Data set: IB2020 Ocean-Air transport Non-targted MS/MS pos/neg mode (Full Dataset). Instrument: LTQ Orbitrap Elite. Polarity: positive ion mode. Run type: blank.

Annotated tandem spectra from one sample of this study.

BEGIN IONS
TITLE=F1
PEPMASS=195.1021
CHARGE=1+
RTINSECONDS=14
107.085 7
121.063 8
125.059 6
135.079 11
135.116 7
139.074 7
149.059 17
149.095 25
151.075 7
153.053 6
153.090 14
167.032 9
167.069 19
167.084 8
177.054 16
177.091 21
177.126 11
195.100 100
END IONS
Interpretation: C11H15O3+; most likely C11H14O3 as [M+H]+. No structure assigned. Estimated probability 0.91.
Assigned peaks: 195.100 precursor | 177.091 C11H13O2+ loss of H2O | 167.069 C9H11O3+ loss of C2H4 | 153.090 C9H13O2+ loss of C2H2O | 153.053 C8H9O3+ loss of C3H6 | 151.075 C9H11O2+ loss of C2H4O | 149.095 C10H13O+ loss of CH2O2 | 149.059 C9H9O2+ loss of C2H6O | 139.074 C8H11O2+ loss of C3H4O | 135.079 C9H11O+ loss of C2H4O2 | 125.059 C7H9O2+ loss of C4H6O | 121.063 C8H9O+ loss of C3H6O2 | 107.085 C8H11+ loss of C3H4O3

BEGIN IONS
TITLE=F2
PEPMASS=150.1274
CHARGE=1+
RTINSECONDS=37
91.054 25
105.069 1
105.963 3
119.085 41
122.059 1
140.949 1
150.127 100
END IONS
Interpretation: Composition C10H16N+; not identified further. Likely class: Benzene and substituted derivatives. Estimated probability 1.00.
Assigned peaks: 150.127 precursor | 119.085 C9H11+ loss of CH5N | 91.054 C7H7+ loss of C3H9N

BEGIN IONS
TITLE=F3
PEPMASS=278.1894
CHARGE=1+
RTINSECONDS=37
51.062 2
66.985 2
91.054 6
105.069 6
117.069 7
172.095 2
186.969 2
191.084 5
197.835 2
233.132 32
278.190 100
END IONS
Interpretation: Composition C20H24N+; not identified further. Estimated probability 1.00.
Assigned peaks: 278.190 precursor | 233.132 C18H17+ loss of C2H7N | 191.084 C15H11+ loss of C5H13N | 117.069 C9H9+ loss of C11H15N | 105.069 C8H9+ loss of C12H15N | 91.054 C7H7+ loss of C13H17N

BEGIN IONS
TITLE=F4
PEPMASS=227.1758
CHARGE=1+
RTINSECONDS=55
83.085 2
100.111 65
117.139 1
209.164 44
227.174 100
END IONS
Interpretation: Composition C12H23N2O2+; not identified further. Estimated probability 1.00.
Assigned peaks: 227.174 precursor | 209.164 C12H21N2O+ loss of H2O | 100.111 C6H14N+ loss of C6H9NO2

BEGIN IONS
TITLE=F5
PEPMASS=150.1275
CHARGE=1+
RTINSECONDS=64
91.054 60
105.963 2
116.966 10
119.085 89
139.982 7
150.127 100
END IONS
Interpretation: Composition C10H16N+; not identified further. Estimated probability 1.00.
Assigned peaks: 150.127 precursor | 119.085 C9H11+ loss of CH5N | 91.054 C7H7+ loss of C3H9N

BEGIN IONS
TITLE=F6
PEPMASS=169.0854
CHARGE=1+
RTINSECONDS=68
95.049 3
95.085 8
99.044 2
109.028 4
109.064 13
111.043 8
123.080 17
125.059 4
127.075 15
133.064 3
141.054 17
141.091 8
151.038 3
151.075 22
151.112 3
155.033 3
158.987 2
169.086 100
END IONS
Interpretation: C9H13O3+; most likely C9H12O3 as [M+H]+. No structure assigned. Estimated probability 0.81.
Assigned peaks: 169.086 precursor | 151.075 C9H11O2+ loss of H2O | 141.091 C8H13O2+ loss of CO | 141.054 C7H9O3+ loss of C2H4 | 133.064 C9H9O+ loss of 2 H2O | 127.075 C7H11O2+ loss of C2H2O | 125.059 C7H9O2+ loss of C2H4O | 123.080 C8H11O+ loss of CH2O2 | 111.043 C6H7O2+ loss of C3H6O | 109.064 C7H9O+ loss of C2H4O2 | 109.028 C6H5O2+ loss of C3H8O | 99.044 C5H7O2+ loss of C4H6O | 95.085 C7H11+ loss of C2H2O3 | 95.049 C6H7O+ loss of C3H6O2
Ranked candidates for C9H12O3 [M+H]+: 3-methyl-2-(3-oxobutyl)-2H-furan-5-one, CC(=O)CCC1OC(=O)C=C1C, p=0.13 | 3,5-dimethyl-5-(2-oxopropyl)furan-2-one, CC(=O)CC1(C)C=C(C)C(=O)O1, p=0.04 | 8-oxaspiro[4.5]decane-7,9-dione, O=C1CC2(CCCC2)CC(=O)O1, p=0.03 | something else, p=0.80

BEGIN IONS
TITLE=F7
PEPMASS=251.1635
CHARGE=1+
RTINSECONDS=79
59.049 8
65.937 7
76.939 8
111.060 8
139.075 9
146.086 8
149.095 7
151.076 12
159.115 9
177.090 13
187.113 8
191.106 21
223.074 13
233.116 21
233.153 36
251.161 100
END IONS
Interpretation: Composition C15H23O3+; not identified further. Estimated probability 0.98.
Assigned peaks: 251.161 precursor | 233.153 C15H21O2+ loss of H2O | 191.106 C12H15O2+ loss of C3H8O | 177.090 C11H13O2+ loss of C4H10O | 159.115 C12H15+ loss of C3H8O3 | 149.095 C10H13O+ loss of C5H10O2 | 139.075 C8H11O2+ loss of C7H12O | 59.049 C3H7O+ loss of C12H16O2

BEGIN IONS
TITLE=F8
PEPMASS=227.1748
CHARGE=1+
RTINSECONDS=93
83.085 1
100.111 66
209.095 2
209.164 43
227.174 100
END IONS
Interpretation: Composition C12H23N2O2+; not identified further. Estimated probability 1.00.
Assigned peaks: 227.174 precursor | 209.164 C12H21N2O+ loss of H2O | 100.111 C6H14N+ loss of C6H9NO2

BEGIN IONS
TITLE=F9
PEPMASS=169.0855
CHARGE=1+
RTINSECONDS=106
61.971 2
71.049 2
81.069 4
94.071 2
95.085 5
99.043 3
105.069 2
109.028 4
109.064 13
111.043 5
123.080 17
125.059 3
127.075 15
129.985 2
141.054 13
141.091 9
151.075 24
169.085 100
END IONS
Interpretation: C9H13O3+; most likely C9H12O3 as [M+H]+. No structure assigned. Estimated probability 0.83.
Assigned peaks: 169.085 precursor | 151.075 C9H11O2+ loss of H2O | 141.091 C8H13O2+ loss of CO | 141.054 C7H9O3+ loss of C2H4 | 127.075 C7H11O2+ loss of C2H2O | 125.059 C7H9O2+ loss of C2H4O | 123.080 C8H11O+ loss of CH2O2 | 111.043 C6H7O2+ loss of C3H6O | 109.064 C7H9O+ loss of C2H4O2 | 109.028 C6H5O2+ loss of C3H8O | 105.069 C8H9+ loss of CH2O2 + H2O | 99.043 C5H7O2+ loss of C4H6O | 95.085 C7H11+ loss of C2H2O3 | 81.069 C6H9+ loss of C3H4O3 | 71.049 C4H7O+ loss of C5H6O2
Ranked candidates for C9H12O3 [M+H]+: 3-methyl-2-(3-oxobutyl)-2H-furan-5-one, CC(=O)CCC1OC(=O)C=C1C, p=0.13 | 3,5-dimethyl-5-(2-oxopropyl)furan-2-one, CC(=O)CC1(C)C=C(C)C(=O)O1, p=0.04 | 8-oxaspiro[4.5]decane-7,9-dione, O=C1CC2(CCCC2)CC(=O)O1, p=0.03 | something else, p=0.80

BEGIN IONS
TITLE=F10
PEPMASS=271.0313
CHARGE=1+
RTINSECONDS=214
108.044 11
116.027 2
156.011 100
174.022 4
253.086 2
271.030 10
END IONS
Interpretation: Best structure, with high confidence: sulfamethizole, Cc1nnc(NS(=O)(=O)c2ccc(N)cc2)s1 (C9H10N4O2S2, [M+H]+). Estimated probability 0.91.
Assigned peaks: 271.030 precursor | 156.011 C6H6NO2S+ from *S(=O)(=O)c1ccc(N)cc1 | 108.044 C6H6NO+ loss of C3H5N3OS2
Ranked candidates for C9H10N4O2S2 [M+H]+: sulfamethizole, Cc1nnc(NS(=O)(=O)c2ccc(N)cc2)s1, p=0.91 | something else, p=0.09

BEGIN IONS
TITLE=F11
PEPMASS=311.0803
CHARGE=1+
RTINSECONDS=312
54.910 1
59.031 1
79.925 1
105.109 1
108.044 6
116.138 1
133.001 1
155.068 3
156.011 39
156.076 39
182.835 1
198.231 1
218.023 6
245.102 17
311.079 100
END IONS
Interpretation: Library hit: Sulfadimethoxine; C12H14N4O4S; [M+H]+; COc1cc(NS(=O)(=O)c2ccc(N)cc2)nc(OC)n1.
Assigned peaks: 311.079 precursor | 245.102 C12H13N4O2+ loss of H2O2S | 218.023 C6H8N3O4S+ from *S(=O)(=O)Nc1cc(OC)nc(OC)n1 | 156.076 C6H10N3O2+ from *Nc1cc(OC)nc(OC)n1 | 156.011 C6H6NO2S+ from *S(=O)(=O)c1ccc(N)cc1 | 108.044 C6H6NO+

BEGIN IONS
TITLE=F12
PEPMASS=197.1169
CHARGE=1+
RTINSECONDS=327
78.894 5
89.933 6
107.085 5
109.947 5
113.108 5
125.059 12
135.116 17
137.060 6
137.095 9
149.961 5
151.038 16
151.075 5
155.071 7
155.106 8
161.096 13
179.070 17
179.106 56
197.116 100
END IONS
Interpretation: Composition C11H17O3+; not identified further. Estimated probability 0.99.
Assigned peaks: 197.116 precursor | 179.106 C11H15O2+ loss of H2O | 161.096 C11H13O+ loss of 2 H2O | 155.106 C9H15O2+ loss of C2H2O | 151.075 C9H11O2+ loss of C2H6O | 137.095 C9H13O+ loss of C2H4O2 | 137.060 C8H9O2+ loss of C3H8O | 135.116 C10H15+ loss of CH2O3 | 125.059 C7H9O2+ loss of C4H8O | 107.085 C8H11+ loss of C3H6O3
Ranked candidates for C11H16O3 [M+H]+: CC1(C)CC(O)CC2(C)OC1=CC2=O, p=0.10 | Loliolide, CC1(C)CC(O)CC2(C)OC(=O)C=C12, p=0.09 | something else, p=0.81

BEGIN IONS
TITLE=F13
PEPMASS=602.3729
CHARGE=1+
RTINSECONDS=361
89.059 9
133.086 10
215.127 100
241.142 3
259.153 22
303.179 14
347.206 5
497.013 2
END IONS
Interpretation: C27H56NO13+; most likely C27H52O13 as [M+NH4]+. No structure assigned. Estimated probability 0.96.
Assigned peaks: 303.179 C15H27O6+ | 259.153 C13H23O5+ | 215.127 C11H19O4+ | 133.086 C6H13O3+ | 89.059 C4H9O2+
Ranked candidates for C27H52O13 [M+NH4]+: O=C(O)CCCCCCCC(=O)OCCOCCOCCOCCOCCOCCOCCOCCOCCO (in silico), p=0.15 | O=C(CCCCCCCC(=O)OCCOCCOCCOCCOCCO)OCCOCCOCCOCCO (in silico), p=0.07 | something else, p=0.78

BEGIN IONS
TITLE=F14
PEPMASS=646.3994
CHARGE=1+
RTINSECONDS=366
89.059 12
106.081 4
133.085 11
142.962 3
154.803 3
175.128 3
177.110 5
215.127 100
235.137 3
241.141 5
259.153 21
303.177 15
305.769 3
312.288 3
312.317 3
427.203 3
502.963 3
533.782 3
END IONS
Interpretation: C29H60NO14+; most likely C29H56O14 as [M+NH4]+. No structure assigned. Estimated probability 0.94.
Assigned peaks: 303.177 C15H27O6+ | 259.153 C13H23O5+ | 241.141 C13H21O4+ | 215.127 C11H19O4+ | 177.110 C8H17O4+ | 133.085 C6H13O3+ | 89.059 C4H9O2+
Ranked candidates for C29H56O14 [M+NH4]+: O=C(O)CCCCCCCC(=O)OCCOCCOCCOCCOCCOCCOCCOCCOCCOCCO (in silico), p=0.16 | something else, p=0.84

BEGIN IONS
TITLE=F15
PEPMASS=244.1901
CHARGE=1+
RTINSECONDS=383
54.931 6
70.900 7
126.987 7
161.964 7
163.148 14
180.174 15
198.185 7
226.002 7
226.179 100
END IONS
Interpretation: C13H26NO3+; most likely C13H25NO3 as [M+H]+. No structure assigned. Estimated probability 0.94.
Assigned peaks: 226.179 C13H24NO2+ loss of H2O | 198.185 C12H24NO+ loss of CH2O2 | 180.174 C12H22N+ loss of CH2O2 + H2O | 163.148 C12H19+ loss of CH7NO3
Ranked candidates for C13H25NO3 [M+H]+: 13-amino-13-oxotridecanoic acid, NC(=O)CCCCCCCCCCCC(=O)O (in silico), p=0.08 | N-Undecanoylglycine, CCCCCCCCCCC(=O)NCC(=O)O, p=0.05 | NCCCC(=O)CCCCCCCCC(=O)O (in silico), p=0.04 | something else, p=0.83

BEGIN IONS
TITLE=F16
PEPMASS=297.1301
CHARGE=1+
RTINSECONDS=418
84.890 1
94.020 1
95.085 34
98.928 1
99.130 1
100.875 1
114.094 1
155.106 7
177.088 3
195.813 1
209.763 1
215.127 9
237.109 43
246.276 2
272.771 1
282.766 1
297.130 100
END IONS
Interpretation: C13H22NaO6+; most likely C13H22O6 as [M+Na]+. No structure assigned. Estimated probability 0.99.
Assigned peaks: 297.130 precursor | 237.109 C11H18NaO4+ loss of C2H4O2 | 215.127 C11H19O4+ loss of C2H3NaO2 | 177.088 C9H14NaO2+ loss of C4H8O4 | 155.106 C9H15O2+ loss of C4H7NaO4 | 95.085 C7H11+
Ranked candidates for C13H22O6 [M+Na]+: 4,7-diacetyloxyheptyl acetate, CC(=O)OCCCC(CCCOC(C)=O)OC(C)=O, p=0.04 | 2,2-bis(acetyloxymethyl)pentyl acetate, CCCC(COC(C)=O)(COC(C)=O)COC(C)=O, p=0.04 | (3,5-diacetyloxy-2,4-dimethylpentyl) acetate, CC(=O)OCC(C)C(OC(C)=O)C(C)COC(C)=O, p=0.04 | CCCCC(OC(C)=O)C(COC(C)=O)OC(C)=O (in silico), p=0.03 | something else, p=0.85

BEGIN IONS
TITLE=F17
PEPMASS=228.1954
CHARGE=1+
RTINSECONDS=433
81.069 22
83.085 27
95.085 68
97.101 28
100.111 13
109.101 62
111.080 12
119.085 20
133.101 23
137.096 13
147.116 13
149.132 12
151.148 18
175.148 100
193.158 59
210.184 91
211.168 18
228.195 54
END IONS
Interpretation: Composition C13H26NO2+; not identified further. Estimated probability 1.00.
Assigned peaks: 228.195 precursor | 211.168 C13H23O2+ loss of NH3 | 210.184 C13H24NO+ loss of H2O | 193.158 C13H21O+ loss of H2O + NH3 | 175.148 C13H19+ loss of 2 H2O + NH3 | 151.148 C11H19+ loss of C2H7NO2 | 149.132 C11H17+ loss of C2H9NO2 | 147.116 C11H15+ loss of C2H11NO2 | 133.101 C10H13+ loss of C3H13NO2 | 119.085 C9H11+ loss of C4H15NO2 | 111.080 C7H11O+ loss of C6H15NO | 109.101 C8H13+ loss of C5H13NO2 | 100.111 C6H14N+ loss of C7H12O2 | 97.101 C7H13+ loss of C6H13NO2 | 95.085 C7H11+ loss of C6H15NO2 | 83.085 C6H11+ loss of C7H15NO2 | 81.069 C6H9+ loss of C7H17NO2

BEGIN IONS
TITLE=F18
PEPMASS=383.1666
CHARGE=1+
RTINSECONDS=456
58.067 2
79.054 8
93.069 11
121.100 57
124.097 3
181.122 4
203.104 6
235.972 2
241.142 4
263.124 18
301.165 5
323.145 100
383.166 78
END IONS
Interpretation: C17H28NaO8+; most likely C17H28O8 as [M+Na]+. No structure assigned. Estimated probability 0.98.
Assigned peaks: 383.166 precursor | 323.145 C15H24NaO6+ loss of C2H4O2 | 301.165 C15H25O6+ loss of C2H3NaO2 | 263.124 C13H20NaO4+ loss of C4H8O4 | 241.142 C13H21O4+ loss of C4H7NaO4 | 203.104 C11H16NaO2+ loss of C6H12O6 | 181.122 C11H17O2+ | 121.100 C9H13+ | 93.069 C7H9+ | 79.054 C6H7+
Ranked candidates for C17H28O8 [M+Na]+: [5-acetyloxy-3,3-bis(2-acetyloxyethyl)pentyl] acetate, CC(=O)OCCC(CCOC(C)=O)(CCOC(C)=O)CCOC(C)=O, p=0.24 | 4,6,8-triacetyloxynonan-2-yl acetate, CC(=O)OC(C)CC(CC(CC(C)OC(C)=O)OC(C)=O)OC(C)=O, p=0.17 | [(2R,3R,4R,5S)-3,4,5-triacetyloxynonan-2-yl] acetate, CCCCC(OC(C)=O)C(OC(C)=O)C(OC(C)=O)C(C)OC(C)=O, p=0.06 | [(2S,3S,4R)-2,3,4-triacetyloxynonyl] acetate, CCCCCC(OC(C)=O)C(OC(C)=O)C(COC(C)=O)OC(C)=O, p=0.04 | something else, p=0.49

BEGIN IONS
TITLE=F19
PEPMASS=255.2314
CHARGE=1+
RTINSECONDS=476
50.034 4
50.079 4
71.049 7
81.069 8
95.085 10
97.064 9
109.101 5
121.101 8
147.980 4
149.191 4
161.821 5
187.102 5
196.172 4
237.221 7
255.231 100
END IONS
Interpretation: Composition C16H31O2+; not identified further. Estimated probability 0.91.
Assigned peaks: 255.231 precursor | 237.221 C16H29O+ loss of H2O | 121.101 C9H13+ loss of C7H18O2 | 109.101 C8H13+ loss of C8H18O2 | 97.064 C6H9O+ loss of C10H22O | 95.085 C7H11+ loss of C9H20O2 | 81.069 C6H9+ loss of C10H22O2 | 71.049 C4H7O+ loss of C12H24O
Ranked candidates for C16H30O2 [M+H]+: actinopolysporin C, CCC(=O)C(C)=CC(C)CC(C)CC(C)(O)CC, p=0.10 | 2,4-dimethyl-2E-tetradecenoic acid, CCCCCCCCCCC(C)C=C(C)C(=O)O, p=0.03 | something else, p=0.87

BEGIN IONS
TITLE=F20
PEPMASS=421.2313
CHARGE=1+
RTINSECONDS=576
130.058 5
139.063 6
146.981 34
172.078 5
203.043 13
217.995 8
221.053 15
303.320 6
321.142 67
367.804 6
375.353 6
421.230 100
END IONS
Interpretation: C18H39NaO7P+; most likely C18H39O7P as [M+Na]+. No structure assigned. Estimated probability 0.97.
Assigned peaks: 421.230 precursor | 321.142 C12H27NaO6P+ loss of C6H12O | 221.053 C6H15NaO5P+ | 203.043 C6H13NaO4P+ | 146.981 C2H5NaO4P+
Ranked candidates for C18H39O7P [M+Na]+: Tri(butoxyethyl)phosphate, CCCCOCCOP(=O)(OCCOCCCC)OCCOCCCC, p=0.17 | something else, p=0.83

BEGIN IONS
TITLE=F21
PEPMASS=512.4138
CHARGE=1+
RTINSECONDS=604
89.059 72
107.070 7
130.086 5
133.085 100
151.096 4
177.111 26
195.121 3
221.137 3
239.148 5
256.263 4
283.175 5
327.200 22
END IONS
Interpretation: C26H58NO8+; most likely C26H54O8 as [M+NH4]+. No structure assigned. Estimated probability 0.94.
Assigned peaks: 327.200 C14H31O8+ loss of C12H27N | 283.175 C12H27O7+ | 239.148 C10H23O6+ | 177.111 C8H17O4+ | 133.085 C6H13O3+ | 107.070 C4H11O3+ | 89.059 C4H9O2+
Ranked candidates for C26H54O8 [M+NH4]+: Dodecylheptaglycol, CCCCCCCCCCCCOCCOCCOCCOCCOCCOCCOCCO, p=0.30 | CCCCCCCCCCC(C)OCCOCCOCCOCCOCCOCCOCCO (in silico), p=0.05 | something else, p=0.65

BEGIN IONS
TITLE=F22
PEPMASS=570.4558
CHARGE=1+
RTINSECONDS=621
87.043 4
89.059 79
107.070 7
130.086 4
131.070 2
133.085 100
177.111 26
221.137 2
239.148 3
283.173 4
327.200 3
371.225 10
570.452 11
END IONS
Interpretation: C29H64NO9+; most likely C29H60O9 as [M+NH4]+. No structure assigned. Likely class: Organooxygen compounds. Estimated probability 0.95.
Assigned peaks: 570.452 precursor | 371.225 C16H35O9+ loss of C13H29N | 283.173 C12H27O7+ | 177.111 C8H17O4+ | 133.085 C6H13O3+ | 107.070 C4H11O3+ | 89.059 C4H9O2+ | 87.043 C4H7O2+
Ranked candidates for C29H60O9 [M+NH4]+: CCCCCCCCCCCC(C)OCCOCCOCCOCCOCCOCCOCCOCCO, p=0.26 | CCCCCCCCCCCCCOCCOCCOCCOCCOCCOCCOCCOCCO, p=0.14 | CCCCCCCCCCC(CC)OCCOCCOCCOCCOCCOCCOCCOCCO (in silico), p=0.04 | CCCCCCC(CCCCCC)OCCOCCOCCOCCOCCOCCOCCOCCO (in silico), p=0.03 | something else, p=0.53

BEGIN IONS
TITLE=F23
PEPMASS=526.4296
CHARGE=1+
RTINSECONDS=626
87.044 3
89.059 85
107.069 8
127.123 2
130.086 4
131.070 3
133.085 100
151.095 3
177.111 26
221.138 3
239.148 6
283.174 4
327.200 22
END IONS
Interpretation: C27H60NO8+; most likely C27H56O8 as [M+NH4]+. No structure assigned. Estimated probability 0.98.
Assigned peaks: 327.200 C14H31O8+ loss of C13H29N | 283.174 C12H27O7+ | 239.148 C10H23O6+ | 107.069 C4H11O3+
Ranked candidates for C27H56O8 [M+NH4]+: CCCCCCCCCCCCCOCCOCCOCCOCCOCCOCCOCCO, p=0.19 | CCCCCCCCCCCC(C)OCCOCCOCCOCCOCCOCCOCCO (in silico), p=0.10 | something else, p=0.71

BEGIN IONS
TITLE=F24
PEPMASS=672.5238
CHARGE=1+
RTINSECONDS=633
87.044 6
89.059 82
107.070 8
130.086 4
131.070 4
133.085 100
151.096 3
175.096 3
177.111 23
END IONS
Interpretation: C34H74NO11+; most likely C34H70O11 as [M+NH4]+. No structure assigned. Estimated probability 0.90.
Assigned peaks: 177.111 C8H17O4+ | 133.085 C6H13O3+ | 131.070 C6H11O3+ | 107.070 C4H11O3+ | 89.059 C4H9O2+ | 87.044 C4H7O2+
Ranked candidates for C34H70O11 [M+NH4]+: CCCCCCCCCCCCCCOCCOCCOCCOCCOCCOCCOCCOCCOCCOCCO, p=0.28 | CCCCCCCCCCCCC(C)OCCOCCOCCOCCOCCOCCOCCOCCOCCOCCO (in silico), p=0.05 | something else, p=0.67

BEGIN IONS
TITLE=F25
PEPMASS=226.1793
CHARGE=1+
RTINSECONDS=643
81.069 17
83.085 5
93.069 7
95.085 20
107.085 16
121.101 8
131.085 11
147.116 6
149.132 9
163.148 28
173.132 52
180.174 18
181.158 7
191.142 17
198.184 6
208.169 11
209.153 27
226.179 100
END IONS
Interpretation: Composition C13H24NO2+; not identified further. Estimated probability 1.00.
Assigned peaks: 226.179 precursor | 209.153 C13H21O2+ loss of NH3 | 208.169 C13H22NO+ loss of H2O | 198.184 C12H24NO+ loss of CO | 191.142 C13H19O+ loss of H2O + NH3 | 181.158 C12H21O+ loss of CH3NO | 180.174 C12H22N+ loss of CH2O2 | 173.132 C13H17+ loss of 2 H2O + NH3 | 163.148 C12H19+ loss of CH5NO2 | 149.132 C11H17+ loss of C2H7NO2 | 147.116 C11H15+ loss of C2H9NO2 | 131.085 C10H11+ loss of C3H13NO2 | 121.101 C9H13+ loss of C4H11NO2 | 107.085 C8H11+ loss of C5H13NO2 | 95.085 C7H11+ loss of C6H13NO2 | 93.069 C7H9+ loss of C6H15NO2 | 83.085 C6H11+ loss of C7H13NO2 | 81.069 C6H9+ loss of C7H15NO2

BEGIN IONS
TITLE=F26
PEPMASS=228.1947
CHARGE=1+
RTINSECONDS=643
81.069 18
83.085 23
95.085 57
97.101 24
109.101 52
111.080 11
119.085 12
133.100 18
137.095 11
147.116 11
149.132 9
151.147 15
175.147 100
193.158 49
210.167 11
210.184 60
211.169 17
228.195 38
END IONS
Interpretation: Composition C13H26NO2+; not identified further. Estimated probability 1.00.
Assigned peaks: 228.195 precursor | 211.169 C13H23O2+ loss of NH3 | 210.184 C13H24NO+ loss of H2O | 193.158 C13H21O+ loss of H2O + NH3 | 175.147 C13H19+ loss of 2 H2O + NH3 | 151.147 C11H19+ loss of C2H7NO2 | 149.132 C11H17+ loss of C2H9NO2 | 147.116 C11H15+ loss of C2H11NO2 | 133.100 C10H13+ loss of C3H13NO2 | 119.085 C9H11+ loss of C4H15NO2 | 111.080 C7H11O+ loss of C6H15NO | 109.101 C8H13+ loss of C5H13NO2 | 97.101 C7H13+ loss of C6H13NO2 | 95.085 C7H11+ loss of C6H15NO2 | 83.085 C6H11+ loss of C7H15NO2 | 81.069 C6H9+ loss of C7H17NO2

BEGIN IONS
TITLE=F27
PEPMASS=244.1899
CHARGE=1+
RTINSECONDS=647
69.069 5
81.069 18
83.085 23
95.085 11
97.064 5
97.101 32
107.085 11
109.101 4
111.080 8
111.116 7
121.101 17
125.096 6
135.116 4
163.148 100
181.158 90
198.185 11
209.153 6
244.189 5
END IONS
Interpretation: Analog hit: Brassylic acid | O=C(O)CCCCCCCCCCCC(=O)O | [M+H]+ | delta -0.9840 | +HN -O. That gives C13H25NO3 ([M+H]+). Suggests O replaced by NH (such as acid to amide). The formula is firmer than the structure.
Assigned peaks: 244.189 precursor | 209.153 C13H21O2+ loss of H2O + NH3 | 198.185 C12H24NO+ loss of CH2O2 | 181.158 C12H21O+ loss of CH5NO2 | 163.148 C12H19+ loss of CH7NO3 | 135.116 C10H15+ loss of C3H11NO3 | 125.096 C8H13O+ loss of C5H13NO2 | 121.101 C9H13+ loss of C4H13NO3 | 111.080 C7H11O+ loss of C6H15NO2 | 109.101 C8H13+ loss of C5H13NO3 | 107.085 C8H11+ loss of C5H15NO3 | 97.101 C7H13+ loss of C6H13NO3 | 97.064 C6H9O+ loss of C7H17NO2 | 95.085 C7H11+ loss of C6H15NO3 | 83.085 C6H11+ loss of C7H15NO3 | 81.069 C6H9+ loss of C7H17NO3 | 69.069 C5H9+ loss of C8H17NO3

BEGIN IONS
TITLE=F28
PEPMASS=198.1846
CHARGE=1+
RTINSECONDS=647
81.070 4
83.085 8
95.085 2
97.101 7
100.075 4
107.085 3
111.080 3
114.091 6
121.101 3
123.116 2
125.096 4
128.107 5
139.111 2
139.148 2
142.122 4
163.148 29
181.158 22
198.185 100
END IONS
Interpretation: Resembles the [M+H-H2O]+ spectrum of 3-hydroxylauric acid (CCCCCCCCCC(O)CC(=O)O, m/z 199.1693); the precursor differs by +HN -O. That gives C12H24NO+. Probably O replaced by NH (such as acid to amide); the site is not known. The link is tentative.
Assigned peaks: 198.185 precursor | 181.158 C12H21O+ loss of NH3 | 163.148 C12H19+ loss of H2O + NH3 | 142.122 C8H16NO+ loss of C4H8 | 139.148 C10H19+ loss of C2H5NO | 139.111 C9H15O+ loss of C3H9N | 128.107 C7H14NO+ loss of C5H10 | 125.096 C8H13O+ loss of C4H11N | 123.116 C9H15+ loss of C3H9NO | 121.101 C9H13+ loss of C3H11NO | 114.091 C6H12NO+ loss of C6H12 | 111.080 C7H11O+ loss of C5H13N | 107.085 C8H11+ loss of C4H13NO | 100.075 C5H10NO+ loss of C7H14 | 97.101 C7H13+ loss of C5H11NO | 95.085 C7H11+ loss of C5H13NO | 83.085 C6H11+ loss of C6H13NO | 81.070 C6H9+ loss of C6H15NO

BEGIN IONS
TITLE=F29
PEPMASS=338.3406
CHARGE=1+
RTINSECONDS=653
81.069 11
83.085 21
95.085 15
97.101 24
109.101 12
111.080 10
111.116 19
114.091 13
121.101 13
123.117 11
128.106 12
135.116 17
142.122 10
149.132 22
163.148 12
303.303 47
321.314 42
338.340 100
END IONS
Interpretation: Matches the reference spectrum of FA 22:1 amide: C22H43NO, ion [M+H]+.
Assigned peaks: 338.340 precursor | 321.314 C22H41O+ loss of NH3 | 303.303 C22H39+ loss of H2O + NH3 | 163.148 C12H19+ loss of C10H25NO | 149.132 C11H17+ loss of C11H27NO | 142.122 C8H16NO+ loss of C14H28 | 135.116 C10H15+ | 128.106 C7H14NO+ | 123.117 C9H15+ | 121.101 C9H13+ | 114.091 C6H12NO+ | 111.116 C8H15+ | 111.080 C7H11O+ | 109.101 C8H13+ | 97.101 C7H13+ | 95.085 C7H11+ | 83.085 C6H11+ | 81.069 C6H9+
